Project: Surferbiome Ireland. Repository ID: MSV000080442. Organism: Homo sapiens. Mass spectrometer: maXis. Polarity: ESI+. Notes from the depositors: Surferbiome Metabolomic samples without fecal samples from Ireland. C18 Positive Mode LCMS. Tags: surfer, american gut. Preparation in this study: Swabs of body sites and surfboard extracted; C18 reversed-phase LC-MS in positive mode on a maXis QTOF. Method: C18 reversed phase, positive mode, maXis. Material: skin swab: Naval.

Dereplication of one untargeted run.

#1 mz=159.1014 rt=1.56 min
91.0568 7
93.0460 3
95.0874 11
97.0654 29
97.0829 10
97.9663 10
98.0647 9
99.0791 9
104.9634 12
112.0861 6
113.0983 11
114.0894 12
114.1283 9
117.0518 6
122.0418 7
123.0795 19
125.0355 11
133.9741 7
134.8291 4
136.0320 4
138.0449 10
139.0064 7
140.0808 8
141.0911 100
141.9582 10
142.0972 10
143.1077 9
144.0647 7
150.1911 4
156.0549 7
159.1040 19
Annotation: Composition C8H15O3+; not identified further.
Peaks: m/z 97.0654 C6H9O+ (C2H6O2 lost) | m/z 123.0795 C8H11O+ (2 H2O lost) | m/z 141.0911 C8H13O2+ (H2O lost)

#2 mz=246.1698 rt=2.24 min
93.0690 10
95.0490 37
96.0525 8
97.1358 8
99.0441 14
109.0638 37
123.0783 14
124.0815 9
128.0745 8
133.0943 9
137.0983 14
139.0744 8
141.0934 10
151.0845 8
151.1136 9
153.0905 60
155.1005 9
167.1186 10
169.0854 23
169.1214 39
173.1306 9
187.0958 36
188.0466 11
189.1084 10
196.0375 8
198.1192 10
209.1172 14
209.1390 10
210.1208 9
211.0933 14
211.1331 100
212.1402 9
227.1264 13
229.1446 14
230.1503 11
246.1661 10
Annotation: Composition C12H24NO4+; not identified further.
Peaks: m/z 93.0690 C7H9+ (C5H15NO4 lost) | m/z 95.0490 C6H7O+ (C6H17NO3 lost) | m/z 99.0441 C5H7O2+ (C7H17NO2 lost) | m/z 109.0638 C7H9O+ (C5H15NO3 lost) | m/z 153.0905 C9H13O2+ (C3H11NO2 lost) | m/z 169.0854 C9H13O3+ (C3H11NO lost) | m/z 169.1214 C10H17O2+ (C2H7NO2 lost) | m/z 187.0958 C9H15O4+ (C3H9N lost) | m/z 211.1331 C12H19O3+ (H2O + NH3 lost) | m/z 229.1446 C12H21O4+ (NH3 lost)

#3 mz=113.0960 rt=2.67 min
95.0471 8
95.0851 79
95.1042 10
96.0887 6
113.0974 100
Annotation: Composition C7H13O+; not identified further.
Peaks: m/z 95.0851 C7H11+ (H2O lost) | m/z 113.0974 precursor
Candidates for C7H12O [M+H]+, with the chance of each: 2-methylcyclohexanone, CC1CCCCC1=O 13% | not listed 87%

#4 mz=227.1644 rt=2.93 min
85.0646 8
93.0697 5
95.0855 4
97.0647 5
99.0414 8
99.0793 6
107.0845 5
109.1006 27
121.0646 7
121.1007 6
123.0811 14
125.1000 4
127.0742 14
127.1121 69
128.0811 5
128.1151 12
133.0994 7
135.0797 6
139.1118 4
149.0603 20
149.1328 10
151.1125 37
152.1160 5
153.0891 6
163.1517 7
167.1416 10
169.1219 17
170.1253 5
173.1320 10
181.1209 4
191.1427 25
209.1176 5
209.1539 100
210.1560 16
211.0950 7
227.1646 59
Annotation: Composition C13H23O3+; not identified further.
Peaks: m/z 85.0646 C5H9O+ (C8H14O2 lost) | m/z 93.0697 C7H9+ (C6H14O3 lost) | m/z 95.0855 C7H11+ (C6H12O3 lost) | m/z 97.0647 C6H9O+ (C7H14O2 lost) | m/z 107.0845 C8H11+ (C5H12O3 lost) | m/z 109.1006 C8H13+ (C5H10O3 lost) | m/z 121.0646 C8H9O+ (C5H14O2 lost) | m/z 121.1007 C9H13+ (C4H10O3 lost) | m/z 123.0811 C8H11O+ (C5H12O2 lost) | m/z 127.1121 C8H15O+ (C5H8O2 lost) | m/z 139.1118 C9H15O+ (C4H8O2 lost) | m/z 149.1328 C11H17+ (C2H6O3 lost) | m/z 151.1125 C10H15O+ (C3H8O2 lost) | m/z 169.1219 C10H17O2+ (C3H6O lost) | m/z 173.1320 C13H17+ (3 H2O lost) | m/z 191.1427 C13H19O+ (2 H2O lost) | m/z 209.1539 C13H21O2+ (H2O lost) | m/z 227.1646 precursor

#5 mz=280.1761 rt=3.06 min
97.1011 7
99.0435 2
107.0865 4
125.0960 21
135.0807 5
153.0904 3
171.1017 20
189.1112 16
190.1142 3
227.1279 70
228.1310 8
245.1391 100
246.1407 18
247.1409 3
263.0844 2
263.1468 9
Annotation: C12H26NO6+; most likely C12H22O6 as [M+NH4]+. No structure assigned.
Peaks: m/z 97.1011 C7H13+ (C5H13NO6 lost) | m/z 125.0960 C8H13O+ (C4H13NO5 lost) | m/z 135.0807 C9H11O+ (C3H15NO5 lost) | m/z 171.1017 C9H15O3+ (C3H11NO3 lost) | m/z 189.1112 C9H17O4+ (C3H9NO2 lost) | m/z 227.1279 C12H19O4+ (2 H2O + NH3 lost) | m/z 245.1391 C12H21O5+ (H2O + NH3 lost)

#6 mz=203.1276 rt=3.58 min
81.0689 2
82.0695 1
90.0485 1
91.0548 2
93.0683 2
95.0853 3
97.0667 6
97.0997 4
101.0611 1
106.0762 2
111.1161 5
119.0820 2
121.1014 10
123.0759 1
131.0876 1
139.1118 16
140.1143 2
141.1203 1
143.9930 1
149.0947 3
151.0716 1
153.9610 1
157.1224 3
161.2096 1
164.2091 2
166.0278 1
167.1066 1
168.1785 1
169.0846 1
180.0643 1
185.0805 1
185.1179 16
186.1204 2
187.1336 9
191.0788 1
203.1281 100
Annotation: C10H19O4+; most likely C10H18O4 as [M+H]+. No structure assigned. Class: Fatty Acyls.
Peaks: m/z 81.0689 C6H9+ (C4H10O4 lost) | m/z 91.0548 C7H7+ (C3H12O4 lost) | m/z 95.0853 C7H11+ (C3H8O4 lost) | m/z 111.1161 C8H15+ (C2H4O4 lost) | m/z 121.1014 C9H13+ (CH6O4 lost) | m/z 139.1118 C9H15O+ (CH2O2 + H2O lost) | m/z 157.1224 C9H17O2+ (CH2O2 lost) | m/z 167.1066 C10H15O2+ (2 H2O lost) | m/z 185.1179 C10H17O3+ (H2O lost) | m/z 203.1281 precursor
Candidates for C10H18O4 [M+H]+, with the chance of each: Sebacic acid, O=C(O)CCCCCCCCC(=O)O 49% | not listed 51%

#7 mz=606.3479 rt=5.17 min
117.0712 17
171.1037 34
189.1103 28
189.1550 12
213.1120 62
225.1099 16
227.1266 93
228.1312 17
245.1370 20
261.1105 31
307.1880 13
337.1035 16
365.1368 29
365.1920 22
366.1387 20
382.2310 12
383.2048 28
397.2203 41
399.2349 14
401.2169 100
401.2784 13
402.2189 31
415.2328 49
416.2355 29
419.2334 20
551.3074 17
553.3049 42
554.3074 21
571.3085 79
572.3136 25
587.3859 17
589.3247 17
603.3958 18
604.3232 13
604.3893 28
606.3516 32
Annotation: Composition C29H52NO12+; not identified further. Class: Glycerolipids.
Peaks: m/z 171.1037 C12H13N+• | m/z 213.1120 C11H17O4+ | m/z 227.1266 C12H19O4+ | m/z 245.1370 C12H21O5+ | m/z 261.1105 C15H17O4+ | m/z 366.1387 C14H24NO10+ | m/z 383.2048 C20H31O7+ | m/z 397.2203 C21H33O7+ | m/z 401.2169 C20H33O8+ | m/z 415.2328 C21H35O8+ (C8H17NO4 lost) | m/z 551.3074 C26H47O12+ (C3H5N lost) | m/z 554.3074 C29H46O10+• | m/z 571.3085 C29H47O11+ (H2O + NH3 lost) | m/z 589.3247 C29H49O12+ (NH3 lost) | m/z 606.3516 precursor

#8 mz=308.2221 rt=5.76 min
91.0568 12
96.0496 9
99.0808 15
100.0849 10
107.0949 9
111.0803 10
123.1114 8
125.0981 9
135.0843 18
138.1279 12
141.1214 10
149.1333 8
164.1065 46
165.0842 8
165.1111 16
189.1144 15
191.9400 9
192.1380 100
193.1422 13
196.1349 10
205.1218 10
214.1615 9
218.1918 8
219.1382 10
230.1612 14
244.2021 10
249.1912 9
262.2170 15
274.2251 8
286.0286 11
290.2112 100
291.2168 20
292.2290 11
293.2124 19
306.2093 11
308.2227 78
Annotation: C18H30NO3+; most likely C18H29NO3 as [M+H]+. No structure assigned.
Peaks: m/z 99.0808 C6H11O+ | m/z 111.0803 C7H11O+ (C11H19NO2 lost) | m/z 138.1279 C9H16N+ (C9H14O3 lost) | m/z 149.1333 C11H17+ (C7H13NO3 lost) | m/z 164.1065 C10H14NO+ (C8H16O2 lost) | m/z 189.1144 C12H15NO+• | m/z 192.1380 C12H18NO+ (C6H12O2 lost) | m/z 205.1218 C13H17O2+ (C5H13NO lost) | m/z 219.1382 C14H19O2+ (C4H11NO lost) | m/z 262.2170 C17H28NO+ (CH2O2 lost) | m/z 290.2112 C18H28NO2+ (H2O lost) | m/z 308.2227 precursor

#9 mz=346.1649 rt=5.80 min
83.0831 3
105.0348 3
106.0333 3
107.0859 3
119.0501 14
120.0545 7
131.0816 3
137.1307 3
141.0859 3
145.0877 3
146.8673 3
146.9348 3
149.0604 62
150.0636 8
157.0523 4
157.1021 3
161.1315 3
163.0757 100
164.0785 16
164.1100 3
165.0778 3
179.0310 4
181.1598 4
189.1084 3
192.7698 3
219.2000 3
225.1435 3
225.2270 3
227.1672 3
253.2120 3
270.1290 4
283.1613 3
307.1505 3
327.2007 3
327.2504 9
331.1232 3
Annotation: C19H24NO5+; most likely C19H20O5 as [M+NH4]+. No structure assigned. Class: Benzene and substituted derivatives.
Peaks: m/z 119.0501 C8H7O+ | m/z 149.0604 C9H9O2+ (C10H15NO3 lost) | m/z 163.0757 C10H11O2+ (C9H13NO3 lost)
Candidates for C19H20O5 [M+NH4]+, with the chance of each: 2-(2-benzoyloxyethoxy)ethyl 4-methylbenzoate, Cc1ccc(C(=O)OCCOCCOC(=O)c2ccccc2)cc1 39% | Cc1cccc(C(=O)OCCOCCOC(=O)c2ccccc2)c1 (in silico) 4% | not listed 57%

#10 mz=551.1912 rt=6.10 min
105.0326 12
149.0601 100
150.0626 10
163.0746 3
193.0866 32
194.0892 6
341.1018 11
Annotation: C30H31O10+; most likely C30H30O10 as [M+H]+. No structure assigned. Class: Benzene and substituted derivatives.
Peaks: m/z 105.0326 C7H5O+ | m/z 149.0601 C9H9O2+ | m/z 193.0866 C11H13O3+ | m/z 341.1018 C19H17O6+
Candidates for C30H30O10 [M+H]+, with the chance of each: O=C(OCCOCCOC(=O)c1ccccc1C(=O)OCCOCCOC(=O)c1ccccc1)c1ccccc1 (in silico) 22% | not listed 78%

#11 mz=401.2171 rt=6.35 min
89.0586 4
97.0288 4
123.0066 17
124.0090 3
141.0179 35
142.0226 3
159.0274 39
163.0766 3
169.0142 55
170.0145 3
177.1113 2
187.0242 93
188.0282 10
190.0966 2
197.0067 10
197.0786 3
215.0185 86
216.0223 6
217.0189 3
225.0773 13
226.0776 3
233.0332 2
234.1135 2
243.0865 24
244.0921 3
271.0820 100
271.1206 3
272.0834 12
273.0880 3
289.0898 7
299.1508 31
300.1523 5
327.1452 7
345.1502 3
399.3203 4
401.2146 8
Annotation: C20H33O8+; most likely C20H32O8 as [M+H]+. No structure assigned. Class: Carboxylic acids and derivatives.
Peaks: m/z 141.0179 C6H5O4+ | m/z 169.0142 C7H5O5+ | m/z 187.0242 C7H7O6+ | m/z 215.0185 C8H7O7+ (C12H26O lost) | m/z 243.0865 C11H15O6+ (C9H18O2 lost) | m/z 271.0820 C12H15O7+ (C8H18O lost) | m/z 299.1508 C15H23O6+ (C5H10O2 lost) | m/z 327.1452 C16H23O7+ (C4H10O lost) | m/z 401.2146 precursor

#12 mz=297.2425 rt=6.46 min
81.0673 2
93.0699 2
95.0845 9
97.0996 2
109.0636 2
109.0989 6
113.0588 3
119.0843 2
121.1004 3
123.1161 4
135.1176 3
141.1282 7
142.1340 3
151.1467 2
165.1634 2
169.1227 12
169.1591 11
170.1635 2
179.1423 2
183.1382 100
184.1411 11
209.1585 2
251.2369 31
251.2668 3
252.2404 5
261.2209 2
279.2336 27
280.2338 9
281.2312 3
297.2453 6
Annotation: Composition C18H33O3+; not identified further.
Peaks: m/z 95.0845 C7H11+ | m/z 123.1161 C9H15+ (C9H18O3 lost) | m/z 141.1282 C9H17O+ (C9H16O2 lost) | m/z 169.1227 C10H17O2+ (C8H16O lost) | m/z 169.1591 C11H21O+ (C7H12O2 lost) | m/z 183.1382 C11H19O2+ (C7H14O lost) | m/z 251.2369 C17H31O+ (CH2O2 lost) | m/z 279.2336 C18H31O2+ (H2O lost) | m/z 297.2453 precursor

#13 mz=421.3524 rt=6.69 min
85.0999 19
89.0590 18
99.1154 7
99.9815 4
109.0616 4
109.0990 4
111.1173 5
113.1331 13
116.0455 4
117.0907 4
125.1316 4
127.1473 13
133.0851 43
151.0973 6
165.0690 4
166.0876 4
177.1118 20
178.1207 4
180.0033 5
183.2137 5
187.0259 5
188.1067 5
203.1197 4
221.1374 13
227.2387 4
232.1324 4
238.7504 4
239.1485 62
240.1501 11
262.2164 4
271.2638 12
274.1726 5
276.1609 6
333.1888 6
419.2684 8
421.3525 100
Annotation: C23H49O6+; most likely C23H48O6 as [M+H]+. No structure assigned. Class: Organooxygen compounds.
Peaks: m/z 111.1173 C8H15+ | m/z 113.1331 C8H17+ | m/z 117.0907 C6H13O2+ | m/z 125.1316 C9H17+ | m/z 127.1473 C9H19+ | m/z 151.0973 C6H15O4+ | m/z 239.1485 C10H23O6+ (C13H26 lost) | m/z 271.2638 C17H35O2+ (C6H14O4 lost) | m/z 421.3525 precursor
Candidates for C23H48O6 [M+H]+, with the chance of each: 2-[2-[2-[2-(2-tridecoxyethoxy)ethoxy]ethoxy]ethoxy]ethanol, CCCCCCCCCCCCCOCCOCCOCCOCCOCCO 46% | CC(C)CC(C)CC(C)CC(C)COCCOCCOCCOCCOCCO 4% | CC(C)CC(C)CCCC(C)CCOCCOCCOCCOCCOCCO 3% | not listed 47%

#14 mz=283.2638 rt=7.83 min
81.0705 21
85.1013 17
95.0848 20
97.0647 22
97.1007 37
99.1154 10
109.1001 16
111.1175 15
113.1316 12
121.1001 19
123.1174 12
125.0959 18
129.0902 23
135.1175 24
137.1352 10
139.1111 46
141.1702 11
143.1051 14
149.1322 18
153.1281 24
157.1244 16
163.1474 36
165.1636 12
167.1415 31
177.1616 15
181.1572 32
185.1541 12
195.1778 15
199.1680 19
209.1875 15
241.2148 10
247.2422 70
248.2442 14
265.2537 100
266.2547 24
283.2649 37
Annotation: C18H35O2+; most likely C18H34O2 as [M+H]+. No structure assigned.
Peaks: m/z 81.0705 C6H9+ | m/z 85.1013 C6H13+ (C12H22O2 lost) | m/z 95.0848 C7H11+ (C11H24O2 lost) | m/z 97.0647 C6H9O+ (C12H26O lost) | m/z 97.1007 C7H13+ (C11H22O2 lost) | m/z 111.1175 C8H15+ (C10H20O2 lost) | m/z 113.1316 C8H17+ (C10H18O2 lost) | m/z 123.1174 C9H15+ (C9H20O2 lost) | m/z 125.0959 C8H13O+ (C10H22O lost) | m/z 129.0902 C7H13O2+ (C11H22 lost) | m/z 135.1175 C10H15+ (C8H20O2 lost) | m/z 139.1111 C9H15O+ (C9H20O lost) | m/z 149.1322 C11H17+ (C7H18O2 lost) | m/z 153.1281 C10H17O+ (C8H18O lost) | m/z 165.1636 C12H21+ (C6H14O2 lost) | m/z 185.1541 C11H21O2+ (C7H14 lost) | m/z 199.1680 C12H23O2+ (C6H12 lost) | m/z 241.2148 C15H29O2+ (C3H6 lost) | m/z 247.2422 C18H31+ (2 H2O lost) | m/z 265.2537 C18H33O+ (H2O lost) | m/z 283.2649 precursor
